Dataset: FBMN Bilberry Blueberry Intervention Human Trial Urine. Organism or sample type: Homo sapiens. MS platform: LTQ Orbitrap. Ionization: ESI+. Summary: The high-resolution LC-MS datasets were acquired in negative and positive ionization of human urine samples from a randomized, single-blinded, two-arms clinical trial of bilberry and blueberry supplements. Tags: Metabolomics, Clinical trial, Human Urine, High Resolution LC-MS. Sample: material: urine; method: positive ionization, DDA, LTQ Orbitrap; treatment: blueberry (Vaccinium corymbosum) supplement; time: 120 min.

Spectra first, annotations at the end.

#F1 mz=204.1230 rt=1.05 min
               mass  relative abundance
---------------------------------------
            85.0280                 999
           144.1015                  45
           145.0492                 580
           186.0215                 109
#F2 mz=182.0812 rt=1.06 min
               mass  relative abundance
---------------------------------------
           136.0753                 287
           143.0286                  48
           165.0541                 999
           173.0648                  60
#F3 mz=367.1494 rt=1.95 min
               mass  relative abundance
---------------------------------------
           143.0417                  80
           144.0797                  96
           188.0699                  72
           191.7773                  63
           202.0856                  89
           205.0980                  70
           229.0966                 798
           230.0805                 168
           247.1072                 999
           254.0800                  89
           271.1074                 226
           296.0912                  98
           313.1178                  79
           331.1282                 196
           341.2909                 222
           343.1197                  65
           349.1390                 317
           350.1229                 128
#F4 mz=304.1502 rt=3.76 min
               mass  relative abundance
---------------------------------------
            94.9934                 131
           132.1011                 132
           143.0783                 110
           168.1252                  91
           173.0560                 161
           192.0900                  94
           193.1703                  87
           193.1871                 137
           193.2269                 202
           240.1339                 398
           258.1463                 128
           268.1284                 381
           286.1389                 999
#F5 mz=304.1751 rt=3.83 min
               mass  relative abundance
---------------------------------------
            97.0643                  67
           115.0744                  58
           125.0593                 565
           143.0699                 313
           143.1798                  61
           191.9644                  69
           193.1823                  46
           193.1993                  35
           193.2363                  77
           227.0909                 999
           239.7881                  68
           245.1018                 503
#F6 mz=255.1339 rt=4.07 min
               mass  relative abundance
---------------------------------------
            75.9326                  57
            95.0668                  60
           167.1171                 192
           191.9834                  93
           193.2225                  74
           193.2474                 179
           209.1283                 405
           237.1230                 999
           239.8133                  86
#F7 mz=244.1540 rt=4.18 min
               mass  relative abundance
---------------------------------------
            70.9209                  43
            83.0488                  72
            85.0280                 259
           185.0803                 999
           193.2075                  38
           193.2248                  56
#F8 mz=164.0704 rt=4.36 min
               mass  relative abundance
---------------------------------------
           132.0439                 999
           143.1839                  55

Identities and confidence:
F1 (204.1230): Ion formula C9H18NO4+; adduct and structure open. Likely class: Carboxylic acids and derivatives. Confidence 1.00.
Assigned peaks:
m/z 85.0280 C4H5O2+ (C5H13NO2 lost)
m/z 144.1015 C7H14NO2+ (C2H4O2 lost)
m/z 145.0492 C6H9O4+ (C3H9N lost)
F2 (182.0812): Ion C9H12NO3+, likely [M+H]+ of C9H11NO3; structure open.
Assigned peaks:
m/z 136.0753 C8H10NO+ (CH2O2 lost)
m/z 165.0541 C9H9O3+ (NH3 lost)
Candidates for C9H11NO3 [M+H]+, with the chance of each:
Tyrosine, NC(Cc1ccc(O)cc1)C(=O)O (0.49)
not listed (0.51)
F3 (367.1494): Tentative: Tryptophan 2-C-mannoside (C17H22N2O7, [M+H]+), NC(Cc1c(C2OC(CO)C(O)C(O)C2O)[nH]c2ccccc12)C(=O)O, or a close isomer. Belongs to Organoheterocyclic compounds > Indoles and derivatives.
Assigned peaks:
m/z 144.0797 C10H10N+
m/z 229.0966 C13H13N2O2+ (C4H10O5 lost)
m/z 230.0805 C13H12NO3+ (C4H11NO4 lost)
m/z 247.1072 C13H15N2O3+ (C4H8O4 lost)
m/z 331.1282 C17H19N2O5+ (2 H2O lost)
m/z 349.1390 C17H21N2O6+ (H2O lost)
m/z 350.1229 C17H20NO7+ (NH3 lost)
F4 (304.1502): Ion C12H22N3O6+, likely [M+H]+ of C12H21N3O6; structure open. Confidence 0.96.
Assigned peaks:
m/z 132.1011 C6H14NO2+ (C6H8N2O4 lost)
m/z 173.0560 C6H9N2O4+ (C6H13NO2 lost)
m/z 240.1339 C11H18N3O3+ (CH2O2 + H2O lost)
m/z 268.1284 C12H18N3O4+ (2 H2O lost)
m/z 286.1389 C12H20N3O5+ (H2O lost)
F5 (304.1751): Ion formula C14H26NO6+; adduct and structure open. Confidence 1.00.
Assigned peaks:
m/z 97.0643 C6H9O+
m/z 115.0744 C6H11O2+ (C8H15NO4 lost)
m/z 125.0593 C7H9O2+ (C7H17NO4 lost)
m/z 143.0699 C7H11O3+ (C7H15NO3 lost)
m/z 143.1798 C10H23+ (C4H3NO6 lost)
m/z 227.0909 C11H15O5+ (C3H11NO lost)
m/z 245.1018 C11H17O6+ (C3H9N lost)
F6 (255.1339): Ion C12H19N2O4+, likely [M+H]+ of C12H18N2O4; structure open. Likely class: Carboxylic acids and derivatives.
Assigned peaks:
m/z 167.1171 C9H15N2O+ (C3H4O3 lost)
m/z 209.1283 C11H17N2O2+ (CH2O2 lost)
m/z 237.1230 C12H17N2O3+ (H2O lost)
Candidates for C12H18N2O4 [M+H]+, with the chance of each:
2-acetamido-6-(5-oxo-2H-pyrrol-1-yl)hexanoic acid, CC(=O)NC(CCCCN1CC=CC1=O)C(=O)O (0.11)
not listed (0.89)
F7 (244.1540): Ion formula C12H22NO4+; adduct and structure open. Likely class: Fatty Acyls. Confidence 1.00.
Assigned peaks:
m/z 83.0488 C5H7O+ (C7H15NO3 lost)
m/z 85.0280 C4H5O2+ (C8H17NO2 lost)
m/z 185.0803 C9H13O4+ (C3H9N lost)
F8 (164.0704): Ion C9H10NO2+, likely [M+H]+ of C9H9NO2; structure open. Confidence 0.90.
Assigned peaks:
m/z 132.0439 C8H6NO+ (CH4O lost)
